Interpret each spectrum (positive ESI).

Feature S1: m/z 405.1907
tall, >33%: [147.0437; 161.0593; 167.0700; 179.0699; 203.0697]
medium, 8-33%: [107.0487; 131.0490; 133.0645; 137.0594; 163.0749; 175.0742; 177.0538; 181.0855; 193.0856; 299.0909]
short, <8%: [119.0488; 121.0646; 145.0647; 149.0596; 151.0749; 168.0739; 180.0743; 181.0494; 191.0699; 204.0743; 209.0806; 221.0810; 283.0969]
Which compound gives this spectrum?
Composition C22H29O7+; not identified further. Confidence 1.00. Retention 9.0 min.
Annotated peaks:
  m/z 107.0487 C7H7O+
  m/z 119.0488 C8H7O+
  m/z 121.0646 C8H9O+
  m/z 131.0490 C9H7O+
  m/z 133.0645 C9H9O+
  m/z 137.0594 C8H9O2+
  m/z 145.0647 C10H9O+
  m/z 147.0437 C9H7O2+
  m/z 149.0596 C9H9O2+
  m/z 151.0749 C9H11O2+
  m/z 161.0593 C10H9O2+
  m/z 163.0749 C10H11O2+
  m/z 167.0700 C9H11O3+
  m/z 175.0742 C11H11O2+
  m/z 177.0538 C10H9O3+
  m/z 179.0699 C10H11O3+
  m/z 181.0494 C9H9O4+
  m/z 181.0855 C10H13O3+
  m/z 191.0699 C11H11O3+
  m/z 193.0856 C11H13O3+
  m/z 203.0697 C12H11O3+
  m/z 209.0806 C11H13O4+
  m/z 221.0810 C12H13O4+
Chance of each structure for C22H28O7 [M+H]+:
  COCC=Cc1ccc(OC(CO)C(OC)c2ccc(O)c(OC)c2)c(OC)c1 (0.05)
  C=CCc1cc(OC)c(OC(C)C(O)c2cc(OC)c(O)c(OC)c2)c(OC)c1 (0.05)
  COCC=Cc1ccc(OC(COC)C(O)c2ccc(O)c(OC)c2)c(OC)c1 (0.04)
  not listed (0.86)

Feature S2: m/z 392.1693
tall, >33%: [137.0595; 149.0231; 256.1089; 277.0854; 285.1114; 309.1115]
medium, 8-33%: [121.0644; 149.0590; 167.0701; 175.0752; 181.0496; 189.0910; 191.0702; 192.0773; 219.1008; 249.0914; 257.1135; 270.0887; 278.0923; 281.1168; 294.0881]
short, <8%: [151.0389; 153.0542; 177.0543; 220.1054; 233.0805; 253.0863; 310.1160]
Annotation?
Ion C20H26NO7+, likely [M+NH4]+ of C20H22O7; structure open. Confidence 0.93. Retention 9.0 min.
Annotated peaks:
  m/z 121.0644 C8H9O+
  m/z 137.0595 C8H9O2+
  m/z 149.0231 C8H5O3+
  m/z 149.0590 C9H9O2+
  m/z 151.0389 C8H7O3+
  m/z 153.0542 C8H9O3+
  m/z 167.0701 C9H11O3+
  m/z 175.0752 C11H11O2+
  m/z 177.0543 C10H9O3+
  m/z 181.0496 C9H9O4+
  m/z 189.0910 C12H13O2+
  m/z 191.0702 C11H11O3+
  m/z 192.0773 C11H12O3+•
  m/z 219.1008 C13H15O3+
  m/z 233.0805 C13H13O4+
  m/z 249.0914 C17H13O2+
  m/z 256.1089 C16H16O3+•
  m/z 277.0854 C18H13O3+
  m/z 281.1168 C18H17O3+
  m/z 285.1114 C17H17O4+
  m/z 294.0881 C18H14O4+•
  m/z 309.1115 C19H17O4+ (loss of CH9NO3)

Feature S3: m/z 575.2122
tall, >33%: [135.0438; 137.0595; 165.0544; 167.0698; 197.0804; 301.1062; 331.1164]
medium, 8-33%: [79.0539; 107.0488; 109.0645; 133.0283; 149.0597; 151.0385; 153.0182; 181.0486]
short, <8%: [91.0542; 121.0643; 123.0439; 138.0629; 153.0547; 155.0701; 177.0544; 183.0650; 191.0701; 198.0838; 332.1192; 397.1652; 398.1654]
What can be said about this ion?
Ion C29H35O12+, likely [M+H]+ of C29H34O12; structure open. Confidence 0.92. Retention 9.0 min.
Annotated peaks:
  m/z 79.0539 C6H7+
  m/z 107.0488 C7H7O+
  m/z 109.0645 C7H9O+
  m/z 133.0283 C8H5O2+
  m/z 135.0438 C8H7O2+
  m/z 137.0595 C8H9O2+
  m/z 149.0597 C9H9O2+
  m/z 151.0385 C8H7O3+
  m/z 153.0182 C7H5O4+
  m/z 153.0547 C8H9O3+
  m/z 165.0544 C9H9O3+
  m/z 167.0698 C9H11O3+
  m/z 181.0486 C9H9O4+
  m/z 183.0650 C9H11O4+
  m/z 197.0804 C10H13O4+
  m/z 301.1062 C17H17O5+
  m/z 331.1164 C18H19O6+
  m/z 397.1652 C23H25O6+

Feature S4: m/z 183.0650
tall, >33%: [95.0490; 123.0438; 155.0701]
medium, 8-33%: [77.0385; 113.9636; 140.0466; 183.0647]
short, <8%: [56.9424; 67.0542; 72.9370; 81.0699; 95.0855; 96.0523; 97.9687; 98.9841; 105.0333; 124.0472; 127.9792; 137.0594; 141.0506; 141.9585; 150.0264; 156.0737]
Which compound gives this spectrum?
[M+H]+, C9H10O4, COc1cc(C=O)cc(OC)c1O, Syringaldehyde [level 2]. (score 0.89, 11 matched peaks). Retention 9.0 min.
Annotated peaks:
  m/z 67.0542 C5H7+
  m/z 77.0385 C6H5+ phenyl
  m/z 95.0490 C6H7O+ (loss of C3H4O3)
  m/z 123.0438 C7H7O2+ (loss of C2H4O2)
  m/z 140.0466 C7H8O3+•
  m/z 155.0701 C8H11O3+ (loss of CO)
  m/z 183.0647 C9H11O4+ precursor

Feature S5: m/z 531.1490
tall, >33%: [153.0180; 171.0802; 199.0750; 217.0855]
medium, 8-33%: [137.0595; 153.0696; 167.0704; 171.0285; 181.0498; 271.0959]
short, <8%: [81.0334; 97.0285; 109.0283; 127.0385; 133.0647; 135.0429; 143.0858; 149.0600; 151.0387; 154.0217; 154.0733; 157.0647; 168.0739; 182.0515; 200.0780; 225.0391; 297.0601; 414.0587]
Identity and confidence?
Ion C26H27O12+, likely [M+H]+ of C26H26O12; structure open. Confidence 0.95. Retention 9.0 min.
Annotated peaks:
  m/z 127.0385 C6H7O3+
  m/z 137.0595 C8H9O2+
  m/z 151.0387 C8H7O3+
  m/z 153.0180 C7H5O4+
  m/z 153.0696 C12H9+
  m/z 167.0704 C9H11O3+
  m/z 171.0285 C7H7O5+
  m/z 171.0802 C12H11O+
  m/z 181.0498 C9H9O4+
  m/z 199.0750 C13H11O2+
  m/z 217.0855 C13H13O3+
  m/z 271.0959 C16H15O4+
  m/z 297.0601 C13H13O8+

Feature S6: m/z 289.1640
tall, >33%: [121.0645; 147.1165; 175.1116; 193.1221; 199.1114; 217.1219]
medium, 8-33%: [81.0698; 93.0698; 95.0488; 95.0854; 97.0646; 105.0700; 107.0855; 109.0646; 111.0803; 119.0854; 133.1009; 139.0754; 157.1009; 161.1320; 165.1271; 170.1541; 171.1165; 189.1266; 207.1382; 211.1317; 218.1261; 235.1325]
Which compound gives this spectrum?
Ion C14H25O6+, likely [M+H]+ of C14H24O6; structure open. Confidence 0.97. Retention 9.0 min.
Annotated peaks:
  m/z 81.0698 C6H9+
  m/z 93.0698 C7H9+
  m/z 95.0488 C6H7O+
  m/z 95.0854 C7H11+
  m/z 97.0646 C6H9O+
  m/z 105.0700 C8H9+
  m/z 107.0855 C8H11+
  m/z 109.0646 C7H9O+
  m/z 111.0803 C7H11O+
  m/z 119.0854 C9H11+
  m/z 121.0645 C8H9O+
  m/z 133.1009 C10H13+
  m/z 139.0754 C8H11O2+
  m/z 147.1165 C11H15+
  m/z 157.1009 C12H13+
  m/z 161.1320 C12H17+
  m/z 165.1271 C11H17O+
  m/z 171.1165 C13H15+
  m/z 175.1116 C12H15O+
  m/z 189.1266 C13H17O+
  m/z 193.1221 C12H17O2+ (loss of C2H8O4)
  m/z 199.1114 C14H15O+ (loss of H10O5)
  m/z 207.1382 C13H19O2+ (loss of CH6O4)
  m/z 211.1317 C12H19O3+ (loss of C2H6O3)
  m/z 217.1219 C14H17O2+ (loss of H8O4)
  m/z 235.1325 C14H19O3+ (loss of 3 H2O)
Chance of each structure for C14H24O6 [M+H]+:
  3,10-dihydroxy-4,9-dimethyldodec-6-enedioic acid, CC(CC=CCC(C)C(O)CC(=O)O)C(O)CC(=O)O (0.30)
  not listed (0.70)

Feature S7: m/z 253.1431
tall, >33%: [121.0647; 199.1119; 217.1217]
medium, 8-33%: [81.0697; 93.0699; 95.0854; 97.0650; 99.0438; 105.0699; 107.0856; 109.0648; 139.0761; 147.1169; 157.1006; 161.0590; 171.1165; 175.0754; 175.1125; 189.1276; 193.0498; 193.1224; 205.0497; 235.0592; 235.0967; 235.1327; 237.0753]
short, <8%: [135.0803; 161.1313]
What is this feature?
Composition C14H21O4+; not identified further. Confidence 1.00. Retention 9.0 min.
Annotated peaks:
  m/z 81.0697 C6H9+
  m/z 93.0699 C7H9+
  m/z 95.0854 C7H11+
  m/z 97.0650 C6H9O+
  m/z 99.0438 C5H7O2+
  m/z 105.0699 C8H9+
  m/z 107.0856 C8H11+
  m/z 109.0648 C7H9O+
  m/z 121.0647 C8H9O+
  m/z 135.0803 C9H11O+
  m/z 139.0761 C8H11O2+
  m/z 147.1169 C11H15+
  m/z 157.1006 C12H13+ (loss of C2H8O4)
  m/z 161.1313 C12H17+ (loss of C2H4O4)
  m/z 171.1165 C13H15+ (loss of CH6O4)
  m/z 175.0754 C11H11O2+ (loss of C3H10O2)
  m/z 189.1276 C13H17O+ (loss of CH2O2 + H2O)
  m/z 193.1224 C12H17O2+ (loss of C2H4O2)
  m/z 199.1119 C14H15O+ (loss of 3 H2O)
  m/z 217.1217 C14H17O2+ (loss of 2 H2O)
  m/z 235.1327 C14H19O3+ (loss of H2O)

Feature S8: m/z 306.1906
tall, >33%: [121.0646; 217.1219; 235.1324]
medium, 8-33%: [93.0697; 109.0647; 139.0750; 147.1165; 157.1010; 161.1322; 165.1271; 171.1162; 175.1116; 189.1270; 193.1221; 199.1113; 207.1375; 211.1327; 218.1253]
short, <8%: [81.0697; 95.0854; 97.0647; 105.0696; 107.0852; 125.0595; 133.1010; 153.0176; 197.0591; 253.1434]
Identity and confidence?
Ion C14H28NO6+, likely [M+NH4]+ of C14H24O6; structure open. Confidence 0.97. Retention 9.0 min.
Annotated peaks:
  m/z 81.0697 C6H9+
  m/z 93.0697 C7H9+
  m/z 95.0854 C7H11+
  m/z 97.0647 C6H9O+
  m/z 105.0696 C8H9+
  m/z 107.0852 C8H11+
  m/z 109.0647 C7H9O+
  m/z 121.0646 C8H9O+
  m/z 125.0595 C7H9O2+
  m/z 133.1010 C10H13+
  m/z 139.0750 C8H11O2+
  m/z 147.1165 C11H15+
  m/z 153.0176 C7H5O4+
  m/z 157.1010 C12H13+
  m/z 161.1322 C12H17+
  m/z 165.1271 C11H17O+
  m/z 171.1162 C13H15+
  m/z 175.1116 C12H15O+
  m/z 189.1270 C13H17O+
  m/z 193.1221 C12H17O2+
  m/z 207.1375 C13H19O2+ (loss of CH9NO4)
  m/z 211.1327 C12H19O3+ (loss of C2H9NO3)
  m/z 217.1219 C14H17O2+ (loss of H11NO4)
  m/z 235.1324 C14H19O3+ (loss of H9NO3)
  m/z 253.1434 C14H21O4+ (loss of 2 H2O + NH3)
Chance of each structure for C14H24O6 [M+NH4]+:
  3,10-dihydroxy-4,9-dimethyldodec-6-enedioic acid, CC(CC=CCC(C)C(O)CC(=O)O)C(O)CC(=O)O (0.29)
  not listed (0.71)

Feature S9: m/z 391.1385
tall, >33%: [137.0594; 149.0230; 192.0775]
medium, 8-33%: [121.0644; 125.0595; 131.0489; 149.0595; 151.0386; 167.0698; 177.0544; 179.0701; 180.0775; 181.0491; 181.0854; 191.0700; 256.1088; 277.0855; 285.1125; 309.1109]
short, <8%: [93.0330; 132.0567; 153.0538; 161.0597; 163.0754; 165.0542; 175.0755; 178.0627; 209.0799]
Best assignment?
Ion C20H23O8+, likely [M+H]+ of C20H22O8; structure open. Confidence 0.95. Retention 9.1 min.
Annotated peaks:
  m/z 121.0644 C8H9O+
  m/z 125.0595 C7H9O2+
  m/z 131.0489 C9H7O+
  m/z 137.0594 C8H9O2+
  m/z 149.0230 C8H5O3+
  m/z 149.0595 C9H9O2+
  m/z 151.0386 C8H7O3+
  m/z 153.0538 C8H9O3+
  m/z 161.0597 C10H9O2+
  m/z 163.0754 C10H11O2+
  m/z 165.0542 C9H9O3+
  m/z 167.0698 C9H11O3+
  m/z 177.0544 C10H9O3+
  m/z 179.0701 C10H11O3+
  m/z 180.0775 C10H12O3+•
  m/z 181.0491 C9H9O4+
  m/z 181.0854 C10H13O3+
  m/z 191.0700 C11H11O3+
  m/z 192.0775 C11H12O3+•
  m/z 209.0799 C11H13O4+
  m/z 256.1088 C16H16O3+•
  m/z 277.0855 C18H13O3+
  m/z 285.1125 C17H17O4+
  m/z 309.1109 C19H17O4+ (loss of CH6O4)

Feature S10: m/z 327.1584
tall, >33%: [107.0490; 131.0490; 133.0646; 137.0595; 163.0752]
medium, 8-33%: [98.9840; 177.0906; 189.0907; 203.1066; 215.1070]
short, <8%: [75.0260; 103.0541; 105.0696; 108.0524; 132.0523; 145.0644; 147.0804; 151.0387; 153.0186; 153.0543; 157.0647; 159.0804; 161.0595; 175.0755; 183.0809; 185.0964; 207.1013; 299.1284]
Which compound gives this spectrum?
Composition C20H23O4+; not identified further. Another ion of the same compound would help confirm this. Confidence 0.96. Retention 9.1 min.
Annotated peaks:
  m/z 103.0541 C8H7+
  m/z 107.0490 C7H7O+
  m/z 131.0490 C9H7O+
  m/z 133.0646 C9H9O+
  m/z 137.0595 C8H9O2+
  m/z 145.0644 C10H9O+
  m/z 153.0543 C8H9O3+
  m/z 159.0804 C11H11O+
  m/z 161.0595 C10H9O2+
  m/z 163.0752 C10H11O2+
  m/z 175.0755 C11H11O2+
  m/z 177.0906 C11H13O2+
  m/z 183.0809 C13H11O+
  m/z 185.0964 C13H13O+
  m/z 189.0907 C12H13O2+
  m/z 203.1066 C13H15O2+
  m/z 207.1013 C12H15O3+
  m/z 215.1070 C14H15O2+

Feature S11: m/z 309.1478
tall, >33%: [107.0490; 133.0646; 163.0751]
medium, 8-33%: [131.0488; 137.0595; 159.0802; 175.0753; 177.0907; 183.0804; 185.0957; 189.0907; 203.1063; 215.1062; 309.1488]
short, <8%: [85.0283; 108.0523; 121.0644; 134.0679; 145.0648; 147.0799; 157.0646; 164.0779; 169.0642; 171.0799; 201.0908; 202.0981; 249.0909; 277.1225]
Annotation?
Composition C20H21O3+; not identified further. Confidence 0.94. Retention 9.1 min.
Annotated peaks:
  m/z 85.0283 C4H5O2+
  m/z 107.0490 C7H7O+
  m/z 131.0488 C9H7O+
  m/z 133.0646 C9H9O+
  m/z 137.0595 C8H9O2+
  m/z 145.0648 C10H9O+
  m/z 157.0646 C11H9O+
  m/z 159.0802 C11H11O+
  m/z 163.0751 C10H11O2+
  m/z 169.0642 C12H9O+
  m/z 175.0753 C11H11O2+
  m/z 177.0907 C11H13O2+
  m/z 183.0804 C13H11O+
  m/z 185.0957 C13H13O+
  m/z 189.0907 C12H13O2+
  m/z 201.0908 C13H13O2+
  m/z 203.1063 C13H15O2+
  m/z 215.1062 C14H15O2+ (loss of C6H6O)
  m/z 277.1225 C19H17O2+ (loss of CH4O)
  m/z 309.1488 C20H21O3+ precursor

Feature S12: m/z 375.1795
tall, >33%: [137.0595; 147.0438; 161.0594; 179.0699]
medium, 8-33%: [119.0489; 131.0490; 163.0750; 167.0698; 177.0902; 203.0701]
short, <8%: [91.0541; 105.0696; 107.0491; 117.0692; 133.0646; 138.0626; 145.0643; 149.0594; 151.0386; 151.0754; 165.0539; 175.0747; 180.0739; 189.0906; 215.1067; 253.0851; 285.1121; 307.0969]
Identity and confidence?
Composition C21H27O6+; not identified further. Confidence 0.99. Retention 9.1 min.
Annotated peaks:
  m/z 119.0489 C8H7O+
  m/z 131.0490 C9H7O+
  m/z 133.0646 C9H9O+
  m/z 137.0595 C8H9O2+
  m/z 145.0643 C10H9O+
  m/z 147.0438 C9H7O2+
  m/z 149.0594 C9H9O2+
  m/z 161.0594 C10H9O2+
  m/z 163.0750 C10H11O2+
  m/z 167.0698 C9H11O3+
  m/z 175.0747 C11H11O2+
  m/z 177.0902 C11H13O2+
  m/z 179.0699 C10H11O3+
  m/z 189.0906 C12H13O2+
  m/z 203.0701 C12H11O3+
  m/z 285.1121 C17H17O4+ (loss of C4H10O2)

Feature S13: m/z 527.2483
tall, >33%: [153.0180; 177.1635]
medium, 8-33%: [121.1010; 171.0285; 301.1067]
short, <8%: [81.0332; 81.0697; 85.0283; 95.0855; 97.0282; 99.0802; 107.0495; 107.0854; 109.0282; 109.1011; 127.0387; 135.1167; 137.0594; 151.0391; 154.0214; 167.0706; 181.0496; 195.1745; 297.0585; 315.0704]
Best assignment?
Composition C26H39O11+; not identified further. Confidence 1.00. Retention 9.1 min.
Annotated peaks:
  m/z 85.0283 C4H5O2+
  m/z 95.0855 C7H11+
  m/z 107.0854 C8H11+
  m/z 121.1010 C9H13+
  m/z 127.0387 C6H7O3+
  m/z 137.0594 C8H9O2+
  m/z 153.0180 C7H5O4+
  m/z 167.0706 C9H11O3+
  m/z 171.0285 C7H7O5+
  m/z 177.1635 C13H21+
  m/z 181.0496 C9H9O4+
Chance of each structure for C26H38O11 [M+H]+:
  CC1=C(CCC(C)O)C(C)(C)CC(OC2OC(COC(=O)c3cc(O)c(O)c(O)c3)C(O)C(O)C2O)C1 (0.14)
  CC(CCC1C(C)CC(=O)CC1(C)C)OC1OC(COC(=O)c2cc(O)c(O)c(O)c2)C(O)C(O)C1O (in silico) (0.06)
  not listed (0.80)

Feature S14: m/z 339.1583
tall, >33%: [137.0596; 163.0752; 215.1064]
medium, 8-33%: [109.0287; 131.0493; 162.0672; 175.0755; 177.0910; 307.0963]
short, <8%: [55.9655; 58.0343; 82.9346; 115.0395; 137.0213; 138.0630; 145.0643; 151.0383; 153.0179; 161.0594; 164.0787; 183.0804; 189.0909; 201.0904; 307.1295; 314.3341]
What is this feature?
Composition C21H23O4+; not identified further. Confidence 1.00. Retention 9.1 min.
Annotated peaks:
  m/z 109.0287 C6H5O2+
  m/z 115.0395 C5H7O3+
  m/z 131.0493 C9H7O+
  m/z 137.0596 C8H9O2+
  m/z 145.0643 C10H9O+
  m/z 151.0383 C8H7O3+
  m/z 153.0179 C7H5O4+
  m/z 161.0594 C10H9O2+
  m/z 162.0672 C10H10O2+•
  m/z 163.0752 C10H11O2+
  m/z 175.0755 C11H11O2+
  m/z 177.0910 C11H13O2+
  m/z 183.0804 C13H11O+
  m/z 189.0909 C12H13O2+
  m/z 201.0904 C13H13O2+
  m/z 215.1064 C14H15O2+

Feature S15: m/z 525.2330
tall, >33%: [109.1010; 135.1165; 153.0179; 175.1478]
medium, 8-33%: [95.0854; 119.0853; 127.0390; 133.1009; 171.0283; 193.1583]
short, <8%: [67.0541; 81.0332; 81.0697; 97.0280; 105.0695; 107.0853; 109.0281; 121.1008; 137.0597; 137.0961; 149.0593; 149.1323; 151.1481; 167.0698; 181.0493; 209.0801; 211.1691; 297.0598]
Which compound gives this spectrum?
Level 2: C26H36O11 | [M+H]+ | CC1=C(CCC(C)OC2OC(COC(=O)c3cc(O)c(O)c(O)c3)C(O)C(O)C2O)C(C)(C)CC(=O)C1 Regioisomers cannot be ruled out by MS2. Retention 9.1 min.
Annotated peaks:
  m/z 81.0332 C5H5O+
  m/z 81.0697 C6H9+
  m/z 95.0854 C7H11+
  m/z 97.0280 C5H5O2+
  m/z 105.0695 C8H9+
  m/z 107.0853 C8H11+
  m/z 109.0281 C6H5O2+
  m/z 109.1010 C8H13+
  m/z 119.0853 C9H11+
  m/z 121.1008 C9H13+
  m/z 127.0390 C6H7O3+
  m/z 133.1009 C10H13+
  m/z 135.1165 C10H15+
  m/z 137.0961 C9H13O+
  m/z 149.1323 C11H17+
  m/z 151.1481 C11H19+
  m/z 153.0179 C7H5O4+
  m/z 171.0283 C7H7O5+
  m/z 175.1478 C13H19+
  m/z 193.1583 C13H21O+
  m/z 211.1691 C13H23O2+
  m/z 297.0598 C13H13O8+

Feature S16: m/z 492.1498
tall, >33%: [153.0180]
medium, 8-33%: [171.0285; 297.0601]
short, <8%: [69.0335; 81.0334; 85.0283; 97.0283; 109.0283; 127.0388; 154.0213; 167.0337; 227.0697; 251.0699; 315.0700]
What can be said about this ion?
Ion C23H26NO11+, likely [M+NH4]+ of C23H22O11; structure open. Confidence 0.99. Retention 9.2 min.
Annotated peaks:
  m/z 81.0334 C5H5O+
  m/z 97.0283 C5H5O2+
  m/z 127.0388 C6H7O3+
  m/z 153.0180 C7H5O4+
  m/z 167.0337 C8H7O4+
  m/z 171.0285 C7H7O5+
  m/z 251.0699 C16H11O3+
  m/z 297.0601 C13H13O8+
Chance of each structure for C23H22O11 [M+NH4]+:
  O=C(OCC1OC(Oc2ccc(O)c3ccccc23)C(O)C(O)C1O)c1cc(O)c(O)c(O)c1 (in silico) (0.24)
  not listed (0.76)

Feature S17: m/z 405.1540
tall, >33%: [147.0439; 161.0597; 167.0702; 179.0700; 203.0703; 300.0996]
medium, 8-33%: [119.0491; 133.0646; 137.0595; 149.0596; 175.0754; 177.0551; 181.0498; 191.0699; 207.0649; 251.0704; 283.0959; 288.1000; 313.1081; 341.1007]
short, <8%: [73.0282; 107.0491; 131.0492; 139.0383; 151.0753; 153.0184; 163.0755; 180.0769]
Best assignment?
Ion C21H25O8+, likely [M+H]+ of C21H24O8; structure open. Confidence 0.84. Retention 9.2 min.
Annotated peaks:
  m/z 73.0282 C3H5O2+
  m/z 107.0491 C7H7O+
  m/z 119.0491 C8H7O+
  m/z 131.0492 C9H7O+
  m/z 133.0646 C9H9O+
  m/z 137.0595 C8H9O2+
  m/z 139.0383 C7H7O3+
  m/z 147.0439 C9H7O2+
  m/z 149.0596 C9H9O2+
  m/z 151.0753 C9H11O2+
  m/z 153.0184 C7H5O4+
  m/z 161.0597 C10H9O2+
  m/z 163.0755 C10H11O2+
  m/z 167.0702 C9H11O3+
  m/z 175.0754 C11H11O2+
  m/z 177.0551 C10H9O3+
  m/z 179.0700 C10H11O3+
  m/z 181.0498 C9H9O4+
  m/z 191.0699 C11H11O3+
  m/z 203.0703 C12H11O3+
  m/z 207.0649 C11H11O4+
  m/z 283.0959 C17H15O4+
  m/z 300.0996 C17H16O5+•
  m/z 341.1007 C19H17O6+ (loss of C2H8O2)
Chance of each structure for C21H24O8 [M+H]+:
  Nitidanin, COc1cc(C2Oc3cc(C=CCO)cc(OC)c3OC2CO)cc(OC)c1O (0.12)
  COc1cc(C=CC=O)ccc1OC(CO)C(O)c1cc(OC)c(O)c(OC)c1 (0.04)
  not listed (0.84)

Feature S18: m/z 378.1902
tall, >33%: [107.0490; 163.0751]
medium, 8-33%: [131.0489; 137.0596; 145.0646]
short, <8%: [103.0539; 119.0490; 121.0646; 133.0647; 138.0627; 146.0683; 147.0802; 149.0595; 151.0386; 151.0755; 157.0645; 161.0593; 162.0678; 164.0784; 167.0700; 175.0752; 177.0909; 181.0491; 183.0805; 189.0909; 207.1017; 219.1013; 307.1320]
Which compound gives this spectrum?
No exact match. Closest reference: 4-[(1S,2S)-1-hydroxy-2-[2-methoxy-4-[(E)-prop-1-enyl]phenoxy]propyl]-2-methoxyphenol, CC=Cc1ccc(OC(C)C(O)c2ccc(O)c(OC)c2)c(OC)c1 ([M+NH4]+ 362.1962), shifted by +15.9949 (+O). (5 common, 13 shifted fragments) Likely C20H24O6, observed as [M+NH4]+. The formula is firmer than the structure. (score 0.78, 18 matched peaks). Retention 9.2 min.
Annotated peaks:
  m/z 103.0539 C8H7+
  m/z 107.0490 C7H7O+
  m/z 119.0490 C8H7O+
  m/z 121.0646 C8H9O+
  m/z 131.0489 C9H7O+
  m/z 133.0647 C9H9O+
  m/z 137.0596 C8H9O2+
  m/z 145.0646 C10H9O+
  m/z 147.0802 C10H11O+
  m/z 149.0595 C9H9O2+
  m/z 151.0755 C9H11O2+
  m/z 161.0593 C10H9O2+
  m/z 163.0751 C10H11O2+
  m/z 167.0700 C9H11O3+
  m/z 175.0752 C11H11O2+
  m/z 177.0909 C11H13O2+
  m/z 219.1013 C13H15O3+

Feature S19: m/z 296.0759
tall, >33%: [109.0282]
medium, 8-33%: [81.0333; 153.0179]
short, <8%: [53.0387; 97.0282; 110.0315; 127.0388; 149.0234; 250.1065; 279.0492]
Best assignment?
Composition C13H14NO7+; not identified further. Confidence 1.00. Retention 9.2 min.
Annotated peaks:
  m/z 81.0333 C5H5O+
  m/z 109.0282 C6H5O2+
  m/z 153.0179 C7H5O4+

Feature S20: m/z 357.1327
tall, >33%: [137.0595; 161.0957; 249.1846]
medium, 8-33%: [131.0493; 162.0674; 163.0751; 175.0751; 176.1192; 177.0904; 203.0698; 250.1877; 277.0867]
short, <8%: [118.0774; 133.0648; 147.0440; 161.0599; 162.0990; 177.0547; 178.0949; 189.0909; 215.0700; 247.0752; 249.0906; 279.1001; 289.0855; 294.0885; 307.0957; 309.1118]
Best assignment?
Composition C20H21O6+; not identified further. Confidence 0.94. Retention 9.2 min.
Annotated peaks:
  m/z 131.0493 C9H7O+
  m/z 133.0648 C9H9O+
  m/z 137.0595 C8H9O2+
  m/z 147.0440 C9H7O2+
  m/z 161.0599 C10H9O2+
  m/z 161.0957 C11H13O+
  m/z 162.0674 C10H10O2+•
  m/z 163.0751 C10H11O2+
  m/z 175.0751 C11H11O2+
  m/z 176.1192 C12H16O+•
  m/z 177.0547 C10H9O3+
  m/z 177.0904 C11H13O2+
  m/z 189.0909 C12H13O2+
  m/z 203.0698 C12H11O3+
  m/z 215.0700 C13H11O3+
  m/z 247.0752 C17H11O2+
  m/z 249.0906 C17H13O2+
  m/z 289.0855 C19H13O3+ (loss of CH8O3)
  m/z 307.0957 C19H15O4+ (loss of CH6O2)
Chance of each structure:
  Pluviatilol, COc1cc(C2OCC3C(c4ccc5c(c4)OCO5)OCC23)ccc1O as [M+H]+ (0.08)
  6-hydroxypinoresinol, COc1cc(C2OCC3C2COC3(O)c2ccc(O)c(OC)c2)ccc1O as [M+H-H2O]+ (0.04)
  Balanophonin, COc1cc(C2Oc3c(OC)cc(C=CC=O)cc3C2CO)ccc1O as [M+H]+ (0.04)
  not listed (0.84)

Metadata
The study covers: Aspergillaceae sp., Meruliaceae sp.
Mass spectrometer: Q Exactive Plus
Preparation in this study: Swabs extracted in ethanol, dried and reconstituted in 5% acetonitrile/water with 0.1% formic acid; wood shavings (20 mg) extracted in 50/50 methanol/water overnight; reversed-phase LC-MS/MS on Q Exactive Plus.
Extract: 50/50 methanol/water
Material: unwetted wood shavings
Project: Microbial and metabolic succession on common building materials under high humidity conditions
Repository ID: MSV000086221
